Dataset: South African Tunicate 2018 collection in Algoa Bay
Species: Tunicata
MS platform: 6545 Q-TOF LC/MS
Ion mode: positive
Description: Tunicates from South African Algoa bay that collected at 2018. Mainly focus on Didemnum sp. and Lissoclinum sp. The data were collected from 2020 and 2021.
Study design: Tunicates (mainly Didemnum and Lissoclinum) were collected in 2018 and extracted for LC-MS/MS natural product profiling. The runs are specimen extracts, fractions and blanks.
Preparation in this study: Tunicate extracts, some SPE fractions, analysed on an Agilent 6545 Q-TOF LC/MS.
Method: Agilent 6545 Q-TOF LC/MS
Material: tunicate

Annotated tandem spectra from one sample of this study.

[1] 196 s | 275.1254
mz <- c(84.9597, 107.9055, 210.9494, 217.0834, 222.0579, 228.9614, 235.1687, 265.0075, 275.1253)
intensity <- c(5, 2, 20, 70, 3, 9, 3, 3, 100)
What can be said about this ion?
Composition C14H20NaO4+; not identified further.

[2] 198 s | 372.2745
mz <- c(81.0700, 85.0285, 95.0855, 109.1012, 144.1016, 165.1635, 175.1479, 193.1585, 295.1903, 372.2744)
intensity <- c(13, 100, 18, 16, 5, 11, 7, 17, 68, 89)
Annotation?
Fragments are those of a acylcarnitine. Mass fits CAR 13:1;O, C20H37NO5, as [M+H]+.

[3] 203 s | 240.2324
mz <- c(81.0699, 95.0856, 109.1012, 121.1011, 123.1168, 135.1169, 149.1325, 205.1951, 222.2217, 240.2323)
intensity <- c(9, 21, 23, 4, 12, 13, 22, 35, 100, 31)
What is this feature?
Composition C15H30NO+; not identified further.

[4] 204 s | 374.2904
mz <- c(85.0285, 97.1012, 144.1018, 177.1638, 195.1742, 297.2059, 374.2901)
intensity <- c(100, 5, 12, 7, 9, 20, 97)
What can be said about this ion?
Main product ions: 297.2059 C17H29O4+, 195.1742 C13H23O+, 177.1638 C13H21+, 144.1018 C7H14NO2+, 97.1012 C7H13+, 85.0285 C4H5O2+. Level 3: CAR 13:0;O | C20H39NO5 | [M+H]+.

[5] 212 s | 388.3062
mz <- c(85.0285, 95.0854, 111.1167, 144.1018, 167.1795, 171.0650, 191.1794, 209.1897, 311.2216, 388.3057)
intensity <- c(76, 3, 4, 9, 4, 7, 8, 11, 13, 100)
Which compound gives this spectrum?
Lipid: CAR 14:0;O (C21H41NO5, [M+H]+).

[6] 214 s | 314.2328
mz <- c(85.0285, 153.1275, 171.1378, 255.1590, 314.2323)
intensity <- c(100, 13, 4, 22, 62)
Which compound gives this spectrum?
Level 3: CAR 10:1 | C17H31NO4 | [M+H]+. The chain is known only by its carbons and double bonds.

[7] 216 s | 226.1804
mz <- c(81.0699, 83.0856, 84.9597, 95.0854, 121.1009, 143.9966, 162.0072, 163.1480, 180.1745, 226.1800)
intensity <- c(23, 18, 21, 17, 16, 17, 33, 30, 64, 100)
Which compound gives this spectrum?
Fragment formulas: 180.1745 C12H22N+, 163.1480 C12H19+, 121.1009 C9H13+, 95.0854 C7H11+, 83.0856 C6H11+, 81.0699 C6H9+. Composition C13H24NO2+; not identified further.
Ranked candidates: 13-amino-13-oxotridecanoic acid, NC(=O)CCCCCCCCCCCC(=O)O as [M+H-H2O]+ (in silico): 0.07 | 12-cyanododecanoic acid, N#CCCCCCCCCCCCC(=O)O as [M+H]+: 0.04 | something else: 0.89

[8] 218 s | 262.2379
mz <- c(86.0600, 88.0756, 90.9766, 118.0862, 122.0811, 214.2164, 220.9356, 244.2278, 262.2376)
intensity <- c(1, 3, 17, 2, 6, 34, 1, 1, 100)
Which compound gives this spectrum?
Peaks explained: 214.2164 C13H28NO+, 122.0811 C4H12NO3+. Composition C14H32NO3+; not identified further. Likely class: Organonitrogen compounds.
Ranked candidates for C14H32NO3 [M]+: CCCCCCCCCC[N+](O)(CCO)CCO (in silico): 0.15 | something else: 0.85

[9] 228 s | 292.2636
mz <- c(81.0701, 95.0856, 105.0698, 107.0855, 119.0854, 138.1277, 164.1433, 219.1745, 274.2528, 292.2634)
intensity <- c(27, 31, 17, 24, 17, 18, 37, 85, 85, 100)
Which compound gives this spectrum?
C19H34NO+; most likely C19H33NO as [M+H]+. No structure assigned.

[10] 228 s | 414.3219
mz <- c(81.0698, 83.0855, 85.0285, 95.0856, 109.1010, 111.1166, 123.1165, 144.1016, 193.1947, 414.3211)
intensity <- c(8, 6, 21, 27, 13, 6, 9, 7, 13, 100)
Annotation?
Assigned ions: 109.1010 C8H13+, 95.0856 C7H11+, 85.0285 C4H5O2+. [M+H]+ of CAR 16:1;O, C23H43NO5 (rule-based lipid annotation).

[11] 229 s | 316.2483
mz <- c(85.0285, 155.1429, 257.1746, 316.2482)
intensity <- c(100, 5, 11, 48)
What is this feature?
Level 3: CAR 10:0 | C17H33NO4 | [M+H]+.

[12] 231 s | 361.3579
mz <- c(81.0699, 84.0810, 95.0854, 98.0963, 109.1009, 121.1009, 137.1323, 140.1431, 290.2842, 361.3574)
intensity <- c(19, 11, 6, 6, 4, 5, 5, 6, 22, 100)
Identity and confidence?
Composition C24H45N2+; not identified further.

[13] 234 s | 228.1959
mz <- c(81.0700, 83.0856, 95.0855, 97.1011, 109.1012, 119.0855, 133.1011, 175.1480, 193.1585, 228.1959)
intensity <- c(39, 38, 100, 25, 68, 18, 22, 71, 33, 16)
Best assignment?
Peaks explained: 175.1480 C13H19+, 95.0855 C7H11+. Composition C13H26NO2+; not identified further. Likely class: Fatty Acyls.

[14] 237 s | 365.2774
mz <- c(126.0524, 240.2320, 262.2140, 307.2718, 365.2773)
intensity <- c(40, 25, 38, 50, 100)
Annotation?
Fragment formulas: 307.2718 C17H36N2NaO+, 126.0524 C4H9NNaO2+. [M+Na]+ of C19H38N2O3: Lauramidopropyl betaine, CCCCCCCCCCCC(=O)NCCC[N+](C)(C)CC(=O)[O-], or an isomer much like it. Likely class: Carboxylic acids and derivatives.
Ranked candidates for C19H38N2O3 [M+Na]+: Lauramidopropyl betaine, CCCCCCCCCCCC(=O)NCCC[N+](C)(C)CC(=O)[O-]: 0.94 | something else: 0.06

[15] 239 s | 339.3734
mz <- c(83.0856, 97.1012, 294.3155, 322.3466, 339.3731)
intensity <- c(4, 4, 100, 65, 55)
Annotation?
Fragments: 322.3466 C22H44N+, 294.3155 C20H40N+, 83.0856 C6H11+. C22H47N2+; most likely C22H46N2 as [M+H]+. No structure assigned. Likely class: Organonitrogen compounds.
Ranked candidates for C22H46N2 [M+H]+: CCCCCCCCC=CCCCCCCCCCNCCCN (in silico): 0.13 | something else: 0.87

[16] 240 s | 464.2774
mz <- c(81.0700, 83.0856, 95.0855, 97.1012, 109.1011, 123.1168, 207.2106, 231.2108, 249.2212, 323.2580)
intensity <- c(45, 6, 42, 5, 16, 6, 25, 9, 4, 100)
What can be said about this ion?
Fragments are those of a lysophosphatidylethanolamine. Mass fits LPE 17:2, C22H42NO7P, as [M+H]+.

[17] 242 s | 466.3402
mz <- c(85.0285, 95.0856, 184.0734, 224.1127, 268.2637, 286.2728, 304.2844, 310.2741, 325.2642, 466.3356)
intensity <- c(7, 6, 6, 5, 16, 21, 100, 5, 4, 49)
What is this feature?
C23H48NO8+; most likely C23H47NO8 as [M+H]+. No structure assigned.

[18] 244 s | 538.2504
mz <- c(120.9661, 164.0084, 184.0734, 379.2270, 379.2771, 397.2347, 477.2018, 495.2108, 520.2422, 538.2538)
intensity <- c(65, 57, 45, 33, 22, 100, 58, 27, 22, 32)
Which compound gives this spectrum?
Composition C25H42NNaO8P+; not identified further. Likely class: Glycerophospholipids.

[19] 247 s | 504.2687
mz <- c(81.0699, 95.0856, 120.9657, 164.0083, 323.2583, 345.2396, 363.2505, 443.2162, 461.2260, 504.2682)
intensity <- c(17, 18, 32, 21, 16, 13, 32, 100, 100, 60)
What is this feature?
Main product ions: 461.2260 C20H39NaO8P+, 443.2162 C20H37NaO7P+, 363.2505 C20H36NaO4+, 164.0083 C2H8NNaO4P+, 95.0856 C7H11+, 81.0699 C6H9+. Composition C22H44NNaO8P+; not identified further. Likely class: Glycerophospholipids.

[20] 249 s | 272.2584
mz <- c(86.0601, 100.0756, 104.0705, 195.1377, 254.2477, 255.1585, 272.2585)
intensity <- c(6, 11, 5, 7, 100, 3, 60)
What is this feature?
Main product ions: 254.2477 C16H32NO+, 100.0756 C5H10NO+. C16H34NO2+; most likely C16H33NO2 as [M+H]+. No structure assigned.
Ranked candidates for C16H33NO2 [M+H]+: CCCCCCCCCCCCN1CCOC(O)C1 (in silico): 0.11 | something else: 0.89
